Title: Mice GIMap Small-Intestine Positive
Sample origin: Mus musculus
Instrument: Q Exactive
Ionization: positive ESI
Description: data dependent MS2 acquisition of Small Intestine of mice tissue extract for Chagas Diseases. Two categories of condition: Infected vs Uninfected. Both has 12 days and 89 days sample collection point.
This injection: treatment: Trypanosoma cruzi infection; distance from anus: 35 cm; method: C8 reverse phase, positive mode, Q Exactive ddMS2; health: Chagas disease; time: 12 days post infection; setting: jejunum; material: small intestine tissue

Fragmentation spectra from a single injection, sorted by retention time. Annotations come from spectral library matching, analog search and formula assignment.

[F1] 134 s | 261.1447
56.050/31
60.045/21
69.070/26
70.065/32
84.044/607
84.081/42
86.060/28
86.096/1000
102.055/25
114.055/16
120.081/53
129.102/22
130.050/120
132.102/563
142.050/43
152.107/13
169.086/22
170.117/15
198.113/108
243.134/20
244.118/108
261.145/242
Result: Level 2: gamma-Glutamylleucine | C11H20N2O5 | [M+H]+ | CC(C)CC(NC(=O)CCC(N)C(=O)O)C(=O)O No standard was run, so an isomer is possible.
Annotated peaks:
- 56.050 C3H6N+
- 84.044 C4H6NO+ (loss of C7H15NO4)
- 86.060 C4H8NO+ (loss of C7H13NO4)
- 86.096 C5H12N+ (loss of C6H9NO5)
- 102.055 C4H8NO2+ (loss of C7H13NO3)
- 130.050 C5H8NO3+ (loss of C6H13NO2)
- 132.102 C6H14NO2+ (loss of C5H7NO3)
- 142.050 C6H8NO3+ (loss of C5H13NO2)
- 152.107 C9H14NO+ (loss of C2H7NO4)
- 169.086 C9H13O3+ (loss of C2H8N2O2)
- 170.117 C9H16NO2+ (loss of C2H5NO3)
- 198.113 C10H16NO3+ (loss of CH5NO2)
- 243.134 C11H19N2O4+ (loss of H2O)
- 244.118 C11H18NO5+ (loss of NH3)
- 261.145 C11H21N2O5+ (precursor)

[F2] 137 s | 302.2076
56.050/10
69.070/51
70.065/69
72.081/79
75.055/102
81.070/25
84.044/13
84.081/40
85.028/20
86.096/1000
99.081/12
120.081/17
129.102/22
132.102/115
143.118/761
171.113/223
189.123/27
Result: Ion C14H28N3O4+, likely [M+H]+ of C14H27N3O4; structure open.
Annotated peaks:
- 69.070 C5H9+
- 70.065 C4H8N+
- 72.081 C4H10N+
- 75.055 C2H7N2O+
- 84.081 C5H10N+
- 86.096 C5H12N+
- 132.102 C6H14NO2+ (loss of C8H14N2O2)
- 143.118 C7H15N2O+ (loss of C7H13NO3)
- 171.113 C8H15N2O2+ (loss of C6H13NO2)
Candidates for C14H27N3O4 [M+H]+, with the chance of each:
- Gly-Ile-Ile, CCC(C)C(NC(=O)C(NC(=O)CN)C(C)CC)C(=O)O, p=0.17
- Gly-Leu-Ile, CCC(C)C(NC(=O)C(CC(C)C)NC(=O)CN)C(=O)O, p=0.05
- Gly-Ile-Leu, CCC(C)C(NC(=O)CN)C(=O)NC(CC(C)C)C(=O)O, p=0.04
- something else, p=0.74

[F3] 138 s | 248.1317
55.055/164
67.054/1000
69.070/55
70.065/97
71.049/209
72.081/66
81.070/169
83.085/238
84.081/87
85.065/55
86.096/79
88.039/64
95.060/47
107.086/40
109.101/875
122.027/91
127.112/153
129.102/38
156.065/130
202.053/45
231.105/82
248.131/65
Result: Ion C11H22NO3S+, likely [M+H]+ of C11H21NO3S; structure open.
Annotated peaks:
- 55.055 C4H7+ (loss of C7H15NO3S)
- 67.054 C5H7+ (loss of C6H15NO3S)
- 69.070 C5H9+ (loss of C6H13NO3S)
- 70.065 C4H8N+ (loss of C7H14O3S)
- 71.049 C4H7O+ (loss of C7H15NO2S)
- 72.081 C4H10N+ (loss of C7H12O3S)
- 81.070 C6H9+ (loss of C5H13NO3S)
- 83.085 C6H11+ (loss of C5H11NO3S)
- 84.081 C5H10N+ (loss of C6H12O3S)
- 85.065 C5H9O+ (loss of C6H13NO2S)
- 86.096 C5H12N+ (loss of C6H10O3S)
- 88.039 C3H6NO2+ (loss of C8H16OS)
- 109.101 C8H13+ (loss of C3H9NO3S)
- 122.027 C3H8NO2S+ (loss of C8H14O)
- 127.112 C8H15O+ (loss of C3H7NO2S)
- 156.065 C7H10NO3+ (loss of C4H12S)
- 231.105 C11H19O3S+ (loss of NH3)
- 248.131 C11H22NO3S+ (precursor)

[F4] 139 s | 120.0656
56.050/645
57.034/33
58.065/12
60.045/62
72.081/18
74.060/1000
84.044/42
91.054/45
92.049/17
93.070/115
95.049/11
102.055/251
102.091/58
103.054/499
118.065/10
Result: Ion C4H10NO3+, likely [M+H]+ of C4H9NO3; structure open.
Annotated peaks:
- 56.050 C3H6N+ (loss of CH2O2 + H2O)
- 60.045 C2H6NO+ (loss of C2H4O2)
- 74.060 C3H8NO+ (loss of CH2O2)
- 84.044 C4H6NO+ (loss of 2 H2O)
- 102.055 C4H8NO2+ (loss of H2O)

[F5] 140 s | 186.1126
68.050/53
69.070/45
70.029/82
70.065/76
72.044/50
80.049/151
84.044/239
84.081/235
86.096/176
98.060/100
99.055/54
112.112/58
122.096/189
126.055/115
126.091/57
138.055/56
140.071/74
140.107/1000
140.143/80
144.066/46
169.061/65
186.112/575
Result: Ion formula C9H16NO3+; adduct and structure open.
Annotated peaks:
- 68.050 C4H6N+ (loss of C5H10O3)
- 69.070 C5H9+ (loss of C4H7NO3)
- 70.029 C3H4NO+ (loss of C6H12O2)
- 70.065 C4H8N+ (loss of C5H8O3)
- 72.044 C3H6NO+ (loss of C6H10O2)
- 80.049 C5H6N+ (loss of C4H10O3)
- 84.044 C4H6NO+ (loss of C5H10O2)
- 84.081 C5H10N+ (loss of C4H6O3)
- 86.096 C5H12N+ (loss of C4H4O3)
- 98.060 C5H8NO+ (loss of C4H8O2)
- 112.112 C7H14N+ (loss of C2H2O3)
- 122.096 C8H12N+ (loss of CH2O2 + H2O)
- 126.055 C6H8NO2+ (loss of C3H8O)
- 126.091 C7H12NO+ (loss of C2H4O2)
- 138.055 C7H8NO2+ (loss of C2H8O)
- 140.071 C7H10NO2+ (loss of C2H6O)
- 140.107 C8H14NO+ (loss of CH2O2)
- 144.066 C6H10NO3+ (loss of C3H6)
- 186.112 C9H16NO3+ (precursor)

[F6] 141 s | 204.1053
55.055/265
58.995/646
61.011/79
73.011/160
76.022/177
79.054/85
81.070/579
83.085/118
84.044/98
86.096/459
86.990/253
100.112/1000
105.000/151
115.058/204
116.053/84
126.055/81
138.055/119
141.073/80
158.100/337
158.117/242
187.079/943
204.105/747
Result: Ion formula C9H18NO2S+; adduct and structure open.
Annotated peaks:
- 55.055 C4H7+ (loss of C5H11NO2S)
- 58.995 C2H3S+ (loss of C7H15NO2)
- 61.011 C2H5S+ (loss of C7H13NO2)
- 73.011 C3H5S+ (loss of C6H13NO2)
- 76.022 C2H6NS+ (loss of C7H12O2)
- 79.054 C6H7+ (loss of C3H11NO2S)
- 81.070 C6H9+ (loss of C3H9NO2S)
- 83.085 C6H11+ (loss of C3H7NO2S)
- 84.044 C4H6NO+ (loss of C5H12OS)
- 86.096 C5H12N+ (loss of C4H6O2S)
- 86.990 C3H3OS+ (loss of C6H15NO)
- 100.112 C6H14N+ (loss of C3H4O2S)
- 105.000 C3H5O2S+ (loss of C6H13N)
- 115.058 C6H11S+ (loss of C3H7NO2)
- 116.053 C5H10NS+ (loss of C4H8O2)
- 126.055 C6H8NO2+ (loss of C3H10S)
- 141.073 C8H13S+ (loss of CH5NO2)
- 158.100 C8H16NS+ (loss of CH2O2)
- 158.117 C8H16NO2+ (loss of CH2S)
- 187.079 C9H15O2S+ (loss of NH3)
- 204.105 C9H18NO2S+ (precursor)

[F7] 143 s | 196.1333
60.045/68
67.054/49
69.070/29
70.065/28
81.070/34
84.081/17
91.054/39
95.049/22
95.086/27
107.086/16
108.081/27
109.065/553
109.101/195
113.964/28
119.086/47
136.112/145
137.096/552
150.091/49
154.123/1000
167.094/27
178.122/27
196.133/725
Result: Ion formula C11H18NO2+; adduct and structure open.
Annotated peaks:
- 60.045 C2H6NO+ (loss of C9H12O)
- 67.054 C5H7+ (loss of C6H11NO2)
- 109.065 C7H9O+ (loss of C4H9NO)
- 109.101 C8H13+ (loss of C3H5NO2)
- 119.086 C9H11+ (loss of C2H7NO2)
- 136.112 C9H14N+ (loss of C2H4O2)
- 137.096 C9H13O+ (loss of C2H5NO)
- 150.091 C9H12NO+ (loss of C2H6O)
- 154.123 C9H16NO+ (loss of C2H2O)
- 196.133 C11H18NO2+ (precursor)

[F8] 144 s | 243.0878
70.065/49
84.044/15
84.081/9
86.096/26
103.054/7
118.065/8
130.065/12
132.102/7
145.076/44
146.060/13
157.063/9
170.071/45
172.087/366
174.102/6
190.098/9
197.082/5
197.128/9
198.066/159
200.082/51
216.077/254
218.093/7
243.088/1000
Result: Level 2: lumichrome | C12H10N4O2 | [M+H]+ | c1(=O)[nH]c(=O)[nH]c2nc3cc(C)c(C)cc3nc12.
Annotated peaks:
- 103.054 C8H7+ (loss of C4H4N4O2)
- 118.065 C8H8N+ (loss of C4H3N3O2)
- 130.065 C9H8N+ (loss of C3H3N3O2)
- 145.076 C9H9N2+ (loss of C3H2N2O2)
- 170.071 C10H8N3+ (loss of C2H3NO2)
- 172.087 C10H10N3+ (loss of C2HNO2)
- 198.066 C11H8N3O+ (loss of CH3NO)
- 200.082 C11H10N3O+ (loss of HNCO)
- 216.077 C11H10N3O2+ (loss of HCN)
- 243.088 C12H11N4O2+ (precursor)

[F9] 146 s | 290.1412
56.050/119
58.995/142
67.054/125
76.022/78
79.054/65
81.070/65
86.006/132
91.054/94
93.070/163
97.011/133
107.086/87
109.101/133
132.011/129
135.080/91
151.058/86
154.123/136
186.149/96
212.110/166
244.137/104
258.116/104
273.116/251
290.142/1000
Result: Ion C13H24NO4S+, likely [M+H]+ of C13H23NO4S; structure open. Class: Carboxylic acids and derivatives.
Annotated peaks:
- 56.050 C3H6N+
- 58.995 C2H3S+
- 67.054 C5H7+
- 76.022 C2H6NS+
- 79.054 C6H7+
- 81.070 C6H9+
- 86.006 C3H4NS+
- 91.054 C7H7+ (loss of C6H17NO4S)
- 93.070 C7H9+ (loss of C6H15NO4S)
- 97.011 C5H5S+ (loss of C8H19NO4)
- 107.086 C8H11+ (loss of C5H13NO4S)
- 109.101 C8H13+ (loss of C5H11NO4S)
- 132.011 C4H6NO2S+ (loss of C9H18O2)
- 135.080 C9H11O+ (loss of C4H13NO3S)
- 151.058 C9H11S+ (loss of C4H13NO4)
- 154.123 C9H16NO+ (loss of C4H8O3S)
- 186.149 C10H20NO2+ (loss of C3H4O2S)
- 212.110 C11H18NOS+ (loss of C2H6O3)
- 244.137 C12H22NO2S+ (loss of CH2O2)
- 258.116 C12H20NO3S+ (loss of CH4O)
- 273.116 C13H21O4S+ (loss of NH3)
- 290.142 C13H24NO4S+ (precursor)
Candidates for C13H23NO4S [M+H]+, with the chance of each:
- COC(=O)CCCCCCCC1NC(C(=O)O)CS1 (in silico), p=0.19
- something else, p=0.81

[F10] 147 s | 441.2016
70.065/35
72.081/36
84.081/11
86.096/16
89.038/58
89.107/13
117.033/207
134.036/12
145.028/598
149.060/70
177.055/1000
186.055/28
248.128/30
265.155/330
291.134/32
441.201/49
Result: [M+H]+ of C24H28N2O6. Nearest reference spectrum Diferuloyl putrescine, COc1cc(C=CC(=O)NCCCCNC(=O)C=Cc2ccc(O)c(OC)c2)ccc1O; the fit is partial, so an isomer is as likely.
Annotated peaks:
- 117.033 C8H5O+
- 145.028 C9H5O2+
- 149.060 C9H9O2+
- 177.055 C10H9O3+
- 248.128 C14H18NO3+ (loss of C10H11NO3)
- 265.155 C14H21N2O3+ (loss of C10H8O3)
- 291.134 C15H19N2O4+ (loss of C9H10O2)
- 441.201 C24H29N2O6+ (precursor)

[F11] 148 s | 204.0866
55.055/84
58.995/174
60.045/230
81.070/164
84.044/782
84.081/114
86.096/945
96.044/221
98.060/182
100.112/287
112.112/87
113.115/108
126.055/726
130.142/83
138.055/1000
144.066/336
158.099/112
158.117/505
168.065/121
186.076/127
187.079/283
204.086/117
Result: Ion formula C8H14NO5+; adduct and structure open.
Annotated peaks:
- 55.055 C4H7+ (loss of C4H7NO5)
- 60.045 C2H6NO+ (loss of C6H8O4)
- 81.070 C6H9+ (loss of C2H5NO5)
- 84.044 C4H6NO+ (loss of C4H8O4)
- 84.081 C5H10N+ (loss of C3H4O5)
- 86.096 C5H12N+ (loss of C3H2O5)
- 96.044 C5H6NO+ (loss of C3H8O4)
- 98.060 C5H8NO+ (loss of C3H6O4)
- 126.055 C6H8NO2+ (loss of C2H6O3)
- 138.055 C7H8NO2+ (loss of CH6O3)
- 144.066 C6H10NO3+ (loss of C2H4O2)
- 168.065 C8H10NO3+ (loss of 2 H2O)
- 186.076 C8H12NO4+ (loss of H2O)
- 204.086 C8H14NO5+ (precursor)
Candidates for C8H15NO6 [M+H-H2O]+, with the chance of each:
- N-acetylglucosamine, CC(=O)NC1C(O)OC(CO)C(O)C1O, p=0.11
- something else, p=0.89

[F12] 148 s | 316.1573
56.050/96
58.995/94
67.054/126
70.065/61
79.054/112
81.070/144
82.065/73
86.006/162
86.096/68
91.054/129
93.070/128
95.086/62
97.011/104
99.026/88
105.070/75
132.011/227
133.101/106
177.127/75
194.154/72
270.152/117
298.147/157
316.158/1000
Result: Ion C15H26NO4S+, likely [M+H]+ of C15H25NO4S; structure open.
Annotated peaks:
- 56.050 C3H6N+
- 58.995 C2H3S+
- 67.054 C5H7+
- 70.065 C4H8N+
- 79.054 C6H7+
- 81.070 C6H9+
- 82.065 C5H8N+
- 86.006 C3H4NS+
- 86.096 C5H12N+
- 91.054 C7H7+
- 93.070 C7H9+
- 95.086 C7H11+
- 97.011 C5H5S+
- 99.026 C5H7S+
- 105.070 C8H9+
- 132.011 C4H6NO2S+ (loss of C11H20O2)
- 133.101 C10H13+ (loss of C5H13NO4S)
- 177.127 C12H17O+ (loss of C3H9NO3S)
- 194.154 C12H20NO+ (loss of C3H6O3S)
- 270.152 C14H24NO2S+ (loss of CH2O2)
- 298.147 C15H24NO3S+ (loss of H2O)
- 316.158 C15H26NO4S+ (precursor)
Candidates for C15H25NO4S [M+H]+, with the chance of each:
- O=C(O)CCCCCCC=CCCC1NC(C(=O)O)CS1 (in silico), p=0.11
- something else, p=0.89
